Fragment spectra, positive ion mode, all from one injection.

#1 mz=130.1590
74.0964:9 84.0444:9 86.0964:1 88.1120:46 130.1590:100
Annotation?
Ion formula C8H20N+; adduct and structure open. Likely class: Organonitrogen compounds. (p = 1.00). Observed at 42 s. Energy setting: 30.
Annotated peaks: 74.0964 = C4H12N+ loss of C4H8 | 88.1120 = C5H14N+ loss of C3H6 | 130.1590 = precursor

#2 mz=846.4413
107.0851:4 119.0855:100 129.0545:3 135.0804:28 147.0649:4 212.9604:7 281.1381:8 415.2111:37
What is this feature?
Likely formula C24H30O6 ([2M+NH4]+, ion C48H64NO12+). This ion alone may not settle the call. (p = 0.92). Observed at 42 s. Energy setting: 30.
Annotated peaks: 119.0855 = C9H11+ | 135.0804 = C9H11O+ | 281.1381 = C15H21O5+ | 415.2111 = C24H31O6+

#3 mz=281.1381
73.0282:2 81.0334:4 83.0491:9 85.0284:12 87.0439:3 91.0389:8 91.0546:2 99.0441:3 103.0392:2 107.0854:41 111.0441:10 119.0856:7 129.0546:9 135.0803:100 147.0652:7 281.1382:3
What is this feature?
Ion formula C15H21O5+; adduct and structure open. (p = 0.99). Observed at 43 s. Energy setting: 30.
Annotated peaks: 81.0334 = C5H5O+ | 83.0491 = C5H7O+ loss of C10H14O4 | 85.0284 = C4H5O2+ loss of C11H16O3 | 91.0389 = C3H7O3+ loss of C12H14O2 | 107.0854 = C8H11+ loss of C7H10O5 | 111.0441 = C6H7O2+ loss of C9H14O3 | 119.0856 = C9H11+ loss of C6H10O5 | 129.0546 = C6H9O3+ loss of C9H12O2 | 135.0803 = C9H11O+ loss of C6H10O4 | 147.0652 = C6H11O4+ loss of C9H10O | 281.1382 = precursor
Candidates for C15H22O6 [M+H-H2O]+, with the chance of each: Cc1ccc(C2OC(CO)C(O)C(C(O)CO)O2)cc1C: 0.09 | Cc1ccc(C2OCC(O)C(C(O)C(O)CO)O2)c(C)c1: 0.05 | none of these: 0.86

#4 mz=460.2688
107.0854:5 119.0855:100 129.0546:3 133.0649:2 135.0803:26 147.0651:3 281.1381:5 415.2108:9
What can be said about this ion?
The ion is best explained as C26H38NO6+. Observed at 44 s. Energy setting: 30.
Annotated peaks: 107.0854 = C8H11+ | 119.0855 = C9H11+ | 135.0803 = C9H11O+ | 281.1381 = C15H21O5+ loss of C11H17NO | 415.2108 = C24H31O6+ loss of C2H7N

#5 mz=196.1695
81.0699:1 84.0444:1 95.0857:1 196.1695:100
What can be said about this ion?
Ion formula C12H22NO+; adduct and structure open. (p = 1.00). Observed at 44 s. Energy setting: 30.
Annotated peaks: 81.0699 = C6H9+ loss of C6H13NO | 84.0444 = C4H6NO+ loss of C8H16 | 95.0857 = C7H11+ loss of C5H11NO | 196.1695 = precursor

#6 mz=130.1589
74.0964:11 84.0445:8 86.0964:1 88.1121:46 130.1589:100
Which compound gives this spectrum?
Ion formula C8H20N+; adduct and structure open. Likely class: Organonitrogen compounds. (p = 1.00). Observed at 45 s. Energy setting: 30.
Annotated peaks: 74.0964 = C4H12N+ loss of C4H8 | 88.1121 = C5H14N+ loss of C3H6 | 130.1589 = precursor

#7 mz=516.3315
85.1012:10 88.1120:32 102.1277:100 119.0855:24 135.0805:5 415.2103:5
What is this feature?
Formula only (level 4): ion C30H46NO6+; adduct uncertain. Observed at 45 s. Energy setting: 30.
Annotated peaks: 85.1012 = C6H13+ | 88.1120 = C5H14N+ | 102.1277 = C6H16N+ | 119.0855 = C9H11+ | 135.0805 = C9H11O+ | 415.2103 = C24H31O6+ loss of C6H15N

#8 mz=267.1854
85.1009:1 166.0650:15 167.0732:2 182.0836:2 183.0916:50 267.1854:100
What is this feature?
Ion formula C18H23N2+; adduct and structure open. (p = 1.00). Observed at 46 s. Energy setting: 30.
Annotated peaks: 166.0650 = C12H8N+ loss of C6H15N | 183.0916 = C12H11N2+ loss of C6H12 | 267.1854 = precursor
Candidates for C18H22N2 [M+H]+, with the chance of each: CC(C)CC(C)N=C1C=CC(=Nc2ccccc2)C=C1: 0.30 | CCC(C)C(C)N=C1C=CC(=Nc2ccccc2)C=C1: 0.04 | none of these: 0.66

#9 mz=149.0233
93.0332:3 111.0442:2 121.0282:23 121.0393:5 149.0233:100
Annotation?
Ion formula C8H5O3+; adduct and structure open. (p = 1.00). Observed at 46 s. Energy setting: 30.
Annotated peaks: 93.0332 = C6H5O+ loss of C2O2 | 121.0282 = C7H5O2+ loss of CO | 149.0233 = precursor

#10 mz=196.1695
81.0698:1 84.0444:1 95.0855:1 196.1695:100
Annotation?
Ion formula C12H22NO+; adduct and structure open. (p = 1.00). Observed at 46 s. Energy setting: 30.
Annotated peaks: 81.0698 = C6H9+ loss of C6H13NO | 84.0444 = C4H6NO+ loss of C8H16 | 95.0855 = C7H11+ loss of C5H11NO | 196.1695 = precursor

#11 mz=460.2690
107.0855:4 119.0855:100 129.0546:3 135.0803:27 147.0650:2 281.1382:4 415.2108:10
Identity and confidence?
The ion is best explained as C26H38NO6+. Observed at 46 s. Energy setting: 30.
Annotated peaks: 107.0855 = C8H11+ | 119.0855 = C9H11+ | 135.0803 = C9H11O+ | 281.1382 = C15H21O5+ loss of C11H17NO | 415.2108 = C24H31O6+ loss of C2H7N

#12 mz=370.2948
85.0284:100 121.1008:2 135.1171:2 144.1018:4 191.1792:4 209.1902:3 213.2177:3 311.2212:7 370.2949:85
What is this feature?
CAR 14:1, C21H39NO4, [M+H]+; acylcarnitine by its class-specific fragments. Double-bond position and branching are not determined. Observed at 47 s. Energy setting: 30.
Annotated peaks: 85.0284 = C4H5O2+ | 311.2212 = C18H31O4+ loss of C3H9N | 370.2949 = precursor

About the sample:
Species: Homo sapiens
Instrument: Thermo Q Exactive HF hybrid Orbitrap
Study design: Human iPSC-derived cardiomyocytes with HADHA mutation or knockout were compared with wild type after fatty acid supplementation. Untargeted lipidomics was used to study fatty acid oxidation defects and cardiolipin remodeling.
Run details: method: reversed phase C18, positive mode; material: iPSC-derived cardiomyocytes; mass range: lowmz; genotype: HADHA mutant; treatment: fatty acid supplementation; time: 12 days
Study: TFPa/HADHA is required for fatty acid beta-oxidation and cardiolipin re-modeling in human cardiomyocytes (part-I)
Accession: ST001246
